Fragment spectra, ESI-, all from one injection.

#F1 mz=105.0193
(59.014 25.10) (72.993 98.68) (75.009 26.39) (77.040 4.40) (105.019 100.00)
Ion formula C3H5O4-; adduct and structure open. Confidence 1.00. Energy setting: 27.5.
Peak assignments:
  105.019 C3H5O4- precursor
  75.009 C2H3O3- loss of CH2O
  72.993 C2HO3- loss of CH4O
  59.014 C2H3O2- loss of CH2O2

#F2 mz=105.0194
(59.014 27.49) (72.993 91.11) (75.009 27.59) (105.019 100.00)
Ion formula C3H5O4-; adduct and structure open. Confidence 1.00. Energy setting: 27.5.
Peak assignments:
  105.019 C3H5O4- precursor
  75.009 C2H3O3- loss of CH2O
  72.993 C2HO3- loss of CH4O
  59.014 C2H3O2- loss of CH2O2

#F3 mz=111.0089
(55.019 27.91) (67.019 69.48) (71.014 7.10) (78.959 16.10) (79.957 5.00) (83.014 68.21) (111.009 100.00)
Likely formula C5H4O3 ([M-H]-, ion C5H3O3-). Confidence 0.99. Energy setting: 27.5.
Peak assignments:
  111.009 C5H3O3- precursor
  83.014 C4H3O2- loss of CO
  67.019 C4H3O- loss of CO2
  55.019 C3H3O- loss of C2O2
Possible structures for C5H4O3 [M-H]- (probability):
  3-hydroxy-2H-pyran-2-one, O=c1occcc1O, p=0.30
  5-hydroxyfuran-2-carbaldehyde, O=Cc1ccc(O)o1, p=0.11
  3-hydroxyfuran-2-carbaldehyde, O=Cc1occc1O, p=0.06
  5-hydroxypyran-2-one, O=c1ccc(O)co1, p=0.05
  5-hydroxycyclopent-3-ene-1,2-dione, O=C1C=CC(O)C1=O (in silico), p=0.03
  something else, p=0.45

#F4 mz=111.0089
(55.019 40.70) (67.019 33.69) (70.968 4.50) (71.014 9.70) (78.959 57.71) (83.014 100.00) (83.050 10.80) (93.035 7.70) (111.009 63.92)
Likely formula C5H4O3 ([M-H]-, ion C5H3O3-). Confidence 0.99. Energy setting: 27.5.
Peak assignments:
  111.009 C5H3O3- precursor
  83.014 C4H3O2- loss of CO
  67.019 C4H3O- loss of CO2
  55.019 C3H3O- loss of C2O2
Possible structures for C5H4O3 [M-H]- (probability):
  3-hydroxy-2H-pyran-2-one, O=c1occcc1O, p=0.30
  5-hydroxyfuran-2-carbaldehyde, O=Cc1ccc(O)o1, p=0.11
  3-hydroxyfuran-2-carbaldehyde, O=Cc1occc1O, p=0.06
  5-hydroxypyran-2-one, O=c1ccc(O)co1, p=0.05
  5-hydroxycyclopent-3-ene-1,2-dione, O=C1C=CC(O)C1=O (in silico), p=0.03
  something else, p=0.45

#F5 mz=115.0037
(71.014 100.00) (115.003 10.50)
Likely formula C4H4O4 ([M-H]-, ion C4H3O4-). Confidence 0.98. Energy setting: 27.5.
Peak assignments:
  115.003 C4H3O4- precursor
  71.014 C3H3O2- loss of CO2
Possible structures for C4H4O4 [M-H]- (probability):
  Fumaric acid, O=C(O)C=CC(=O)O, p=0.48
  2-methyl-3-oxooxirane-2-carboxylic acid, CC1(C(=O)O)OC1=O, p=0.06
  3-hydroxy-4-oxobut-2-enoic acid, O=CC(O)=CC(=O)O, p=0.06
  something else, p=0.40

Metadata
Source given for the study: Ficus carica
Instrument: Q Exactive
Study: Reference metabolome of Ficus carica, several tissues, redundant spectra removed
